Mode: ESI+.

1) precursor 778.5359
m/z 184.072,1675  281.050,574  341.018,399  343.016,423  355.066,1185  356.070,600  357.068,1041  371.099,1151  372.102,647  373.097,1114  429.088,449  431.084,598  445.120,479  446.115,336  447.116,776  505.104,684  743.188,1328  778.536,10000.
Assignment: [M+H]+ of PC 36:6, C44H76NO8P (rule-based lipid annotation). Sum composition; the individual chains are not resolved. Retention 327 s.
Peaks:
  184.072 C9H12O4+•
  778.536 precursor

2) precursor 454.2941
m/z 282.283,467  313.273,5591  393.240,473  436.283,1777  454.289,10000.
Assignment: Fragments are those of a lysophosphatidylethanolamine. Mass fits LPE 16:0, C21H44NO7P, as [M+H]+. Retention 108 s.
Peaks:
  313.273 C19H37O3+
  393.240 C19H38O6P+ loss of C2H7NO
  436.283 C21H43NO6P+ loss of H2O
  454.289 precursor

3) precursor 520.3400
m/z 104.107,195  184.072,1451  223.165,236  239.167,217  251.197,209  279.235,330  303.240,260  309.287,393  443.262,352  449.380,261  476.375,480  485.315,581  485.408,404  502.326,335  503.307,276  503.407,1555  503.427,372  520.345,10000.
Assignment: lysophosphatidylcholine; LPC 18:2; C26H50NO7P; [M+H]+. The chain is known only by its carbons and double bonds. Retention 190 s.
Peaks:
  104.107 C5H14NO+
  184.072 C5H15NO4P+
  239.167 C17H21N+•
  502.326 C26H49NO6P+ loss of H2O
  520.345 precursor

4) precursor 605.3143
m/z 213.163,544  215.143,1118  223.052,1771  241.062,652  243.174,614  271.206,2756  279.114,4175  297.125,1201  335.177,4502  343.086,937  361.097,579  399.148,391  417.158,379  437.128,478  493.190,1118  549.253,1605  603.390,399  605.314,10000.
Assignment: [M+H]+ of C33H50O6P2. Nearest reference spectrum Bis (2,4-di-tert-butylphenyl) pentaerythritol diphosphite, CC(C)(C)c1ccc(OP2OCC3(COP(Oc4ccc(C(C)(C)C)cc4C(C)(C)C)OC3)CO2)c(C(C)(C)C)c1; the fit is partial, so an isomer is as likely. Retention 436 s.
Peaks:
  213.163 C16H21+
  215.143 C15H19O+
  223.052 C11H12O3P+
  243.174 C17H23O+
  271.206 C19H27O+
  279.114 C15H20O3P+
  335.177 C19H28O3P+
  605.314 precursor

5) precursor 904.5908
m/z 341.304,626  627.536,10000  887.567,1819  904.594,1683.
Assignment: Likely formula C47H83O13P ([M+NH4]+, ion C47H87NO13P+). Likely class: Glycerophospholipids. Estimated probability 0.99. Retention 353 s.
Peaks:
  341.304 C21H41O3+
  627.536 C41H71O4+
  887.567 C47H84O13P+ loss of NH3
  904.594 precursor

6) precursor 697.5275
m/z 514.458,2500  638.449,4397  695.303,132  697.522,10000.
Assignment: [M+Na]+ of SM 32:1;O2, C37H75N2O6P. Estimated probability 0.96. Retention 313 s.
Peaks:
  638.449 C34H66NNaO6P+ loss of C3H9N
  697.522 precursor

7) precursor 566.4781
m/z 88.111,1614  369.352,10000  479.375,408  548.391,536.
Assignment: Not annotated. Retention 253 s.

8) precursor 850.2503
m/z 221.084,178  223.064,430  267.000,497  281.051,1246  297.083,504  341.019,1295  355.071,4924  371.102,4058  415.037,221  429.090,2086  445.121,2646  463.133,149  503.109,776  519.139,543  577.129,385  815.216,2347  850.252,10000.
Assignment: Not annotated. Retention 370 s.

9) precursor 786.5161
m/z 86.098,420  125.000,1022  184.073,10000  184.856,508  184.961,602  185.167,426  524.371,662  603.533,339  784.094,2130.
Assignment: No annotation. Retention 419 s.

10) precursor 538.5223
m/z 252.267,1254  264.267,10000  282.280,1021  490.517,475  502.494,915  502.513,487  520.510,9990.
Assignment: Head-group and chain ions give ceramide: Cer 18:1;O2/16:0, C34H67NO3, [M+H]+. Double-bond positions are not determined. Retention 353 s.
Peaks:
  252.267 C17H34N+
  264.267 C18H34N+
  282.280 C18H36NO+
  520.510 C34H66NO2+ loss of H2O

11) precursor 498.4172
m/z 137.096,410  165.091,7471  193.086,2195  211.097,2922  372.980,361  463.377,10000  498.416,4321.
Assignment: Likely formula C29H52O5 ([M+NH4]+, ion C29H56NO5+). Estimated probability 0.98. Retention 331 s.
Peaks:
  137.096 C9H13O+
  165.091 C10H13O2+
  193.086 C11H13O3+
  211.097 C11H15O4+
  463.377 C29H51O4+ loss of H2O + NH3
  498.416 precursor

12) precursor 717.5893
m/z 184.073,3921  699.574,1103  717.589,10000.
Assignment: Lipid: SM 35:1;O2 (C40H81N2O6P, [M+H]+). Retention 354 s.
Peaks:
  184.073 C5H15NO4P+
  699.574 C40H80N2O5P+ loss of H2O
  717.589 precursor

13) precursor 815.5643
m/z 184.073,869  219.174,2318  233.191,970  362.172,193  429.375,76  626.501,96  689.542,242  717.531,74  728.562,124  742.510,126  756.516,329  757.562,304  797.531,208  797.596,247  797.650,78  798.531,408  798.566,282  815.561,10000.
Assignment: Unassigned. Retention 334 s.

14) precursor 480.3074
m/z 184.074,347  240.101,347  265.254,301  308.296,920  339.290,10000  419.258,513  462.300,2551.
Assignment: Lipid: LPE 18:1 (C23H46NO7P, [M+H]+). Retention 113 s.
Peaks:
  308.296 C20H38NO+
  339.290 C21H39O3+
  419.258 C21H40O6P+ loss of C2H7NO
  462.300 C23H45NO6P+ loss of H2O

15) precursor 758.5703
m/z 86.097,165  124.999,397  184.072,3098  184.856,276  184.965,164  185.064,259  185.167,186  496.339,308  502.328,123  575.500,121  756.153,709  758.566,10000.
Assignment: phosphatidylcholine; PC 34:2; C42H80NO8P; [M+H]+. Retention 385 s.
Peaks:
  86.097 C5H12N+
  124.999 C2H6O4P+
  184.072 C5H15NO4P+
  496.339 C24H51NO7P+
  758.566 precursor

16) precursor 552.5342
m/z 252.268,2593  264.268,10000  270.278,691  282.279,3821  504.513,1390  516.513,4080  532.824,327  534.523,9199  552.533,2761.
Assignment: Fragments are those of a ceramide. Mass fits Cer 18:1;O2/17:0, C35H69NO3, as [M+H]+. Retention 430 s.
Peaks:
  252.268 C17H34N+
  264.268 C18H34N+
  270.278 C17H36NO+
  282.279 C18H36NO+
  504.513 C34H66NO+ loss of CH4O2
  516.513 C35H66NO+ loss of 2 H2O
  534.523 C35H68NO2+ loss of H2O
  552.533 precursor

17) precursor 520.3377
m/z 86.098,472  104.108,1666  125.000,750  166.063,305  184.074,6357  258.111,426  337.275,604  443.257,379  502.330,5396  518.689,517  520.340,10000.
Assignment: LPC 18:2, C26H50NO7P, [M+H]+; lysophosphatidylcholine by its class-specific fragments. Double-bond position and branching are not determined. Retention 80 s.
Peaks:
  104.108 C5H14NO+
  125.000 C2H6O4P+
  166.063 C5H13NO3P+
  184.074 C5H15NO4P+
  443.257 C23H40O6P+ loss of C3H11NO
  502.330 C26H49NO6P+ loss of H2O
  520.340 precursor

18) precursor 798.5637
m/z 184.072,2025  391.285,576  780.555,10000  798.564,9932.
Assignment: Likely formula C44H80NO9P ([M+H]+, ion C44H81NO9P+). Likely class: Glycerophospholipids. Estimated probability 0.91. Retention 279 s.
Peaks:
  184.072 C5H15NO4P+
  391.285 C24H39O4+
  780.555 C44H79NO8P+ loss of H2O
  798.564 precursor

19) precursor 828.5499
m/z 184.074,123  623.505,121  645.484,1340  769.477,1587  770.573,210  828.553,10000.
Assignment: Likely formula C46H80NO8P ([M+Na]+, ion C46H80NNaO8P+). Likely class: Glycerophospholipids. Estimated probability 0.92. Retention 378 s.
Peaks:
  623.505 C41H67O4+
  769.477 C43H71NaO8P+ loss of C3H9N
  828.553 precursor

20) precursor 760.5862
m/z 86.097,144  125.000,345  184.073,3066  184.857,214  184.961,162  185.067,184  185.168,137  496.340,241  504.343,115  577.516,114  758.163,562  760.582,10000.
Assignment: PC 34:1, C42H82NO8P, [M+H]+; phosphatidylcholine by its class-specific fragments. Only the total of carbons and double bonds is known. Retention 409 s.
Peaks:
  125.000 C2H6O4P+
  184.073 C5H15NO4P+
  496.340 C24H51NO7P+
  760.582 precursor

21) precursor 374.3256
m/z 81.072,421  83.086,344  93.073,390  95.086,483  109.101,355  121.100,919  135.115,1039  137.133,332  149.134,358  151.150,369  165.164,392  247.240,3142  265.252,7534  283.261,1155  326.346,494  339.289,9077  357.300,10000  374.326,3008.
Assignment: [M+NH4]+ of MG 18:1, C21H40O4. Estimated probability 0.90. Retention 179 s.
Peaks:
  95.086 C7H11+
  247.240 C18H31+
  265.252 C18H33O+
  339.289 C21H39O3+ loss of H2O + NH3
  357.300 C21H41O4+ loss of NH3
  374.326 precursor

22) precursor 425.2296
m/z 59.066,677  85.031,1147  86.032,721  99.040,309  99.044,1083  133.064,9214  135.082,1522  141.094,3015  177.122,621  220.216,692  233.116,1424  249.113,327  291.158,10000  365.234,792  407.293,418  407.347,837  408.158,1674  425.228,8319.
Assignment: Unassigned. Retention 75 s.

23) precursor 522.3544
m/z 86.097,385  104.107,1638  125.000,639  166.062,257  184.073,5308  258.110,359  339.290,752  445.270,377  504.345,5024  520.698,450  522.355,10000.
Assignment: LPC 18:1, C26H52NO7P, [M+H]+; lysophosphatidylcholine by its class-specific fragments. Double-bond position and branching are not determined. Retention 110 s.
Peaks:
  86.097 C5H12N+
  104.107 C5H14NO+
  125.000 C2H6O4P+
  166.062 C5H13NO3P+
  184.073 C5H15NO4P+
  258.110 C8H21NO6P+
  339.290 C21H39O3+
  445.270 C23H42O6P+ loss of C3H11NO
  504.345 C26H51NO6P+ loss of H2O
  522.355 precursor

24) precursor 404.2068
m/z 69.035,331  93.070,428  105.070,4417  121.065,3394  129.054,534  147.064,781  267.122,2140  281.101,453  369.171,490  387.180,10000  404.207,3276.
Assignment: Likely formula C22H26O6 ([M+NH4]+, ion C22H30NO6+). Estimated probability 0.99. Retention 33 s.
Chance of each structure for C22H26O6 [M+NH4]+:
  Cc1ccc(C2OC3COC(c4ccc(C)cc4)OC3C(C(O)CO)O2)cc1 (0.47)
  Cc1cccc(C2OC3COC(c4cccc(C)c4)OC3C(C(O)CO)O2)c1 (0.06)
  Cc1ccccc1C1OC2COC(c3ccccc3C)OC2C(C(O)CO)O1 (0.05)
  Cc1ccc(C2OCC(C3OC(c4ccc(C)cc4)OC3C(O)CO)O2)cc1 (0.04)
  other (0.38)
Peaks:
  93.070 C7H9+
  105.070 C8H9+
  121.065 C8H9O+
  129.054 C6H9O3+
  147.064 C6H11O4+
  267.122 C14H19O5+
  281.101 C14H17O6+
  369.171 C22H25O5+ loss of H2O + NH3
  387.180 C22H27O6+ loss of NH3
  404.207 precursor

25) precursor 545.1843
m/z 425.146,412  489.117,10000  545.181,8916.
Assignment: Not annotated. Retention 51 s.

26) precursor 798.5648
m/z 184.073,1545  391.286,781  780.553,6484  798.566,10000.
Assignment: Likely formula C44H80NO9P ([M+H]+, ion C44H81NO9P+). Likely class: Glycerophospholipids. Estimated probability 0.91. Retention 304 s.
Peaks:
  184.073 C5H15NO4P+
  780.553 C44H79NO8P+ loss of H2O
  798.566 precursor

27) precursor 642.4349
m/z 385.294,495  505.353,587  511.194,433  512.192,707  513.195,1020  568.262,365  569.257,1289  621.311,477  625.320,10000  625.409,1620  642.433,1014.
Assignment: No confident match or formula. Retention 281 s.

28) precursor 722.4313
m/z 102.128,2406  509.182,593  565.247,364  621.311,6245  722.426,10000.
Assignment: No annotation. Retention 282 s.

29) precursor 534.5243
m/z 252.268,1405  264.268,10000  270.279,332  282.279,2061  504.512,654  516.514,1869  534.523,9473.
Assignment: The ion is C35H68NO2+. Likely class: Sphingolipids. Estimated probability 1.00. Retention 429 s.
Peaks:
  252.268 C17H34N+
  264.268 C18H34N+
  282.279 C18H36NO+
  504.512 C34H66NO+ loss of CH2O
  516.514 C35H66NO+ loss of H2O
  534.523 precursor

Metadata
This injection: method: QTOF positive mode; material: pooled human plasma standard; run type: standard
Dataset: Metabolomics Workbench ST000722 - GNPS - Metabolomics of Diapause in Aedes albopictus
Keywords: Metabolomics Workbench, ST000722, MS analysis
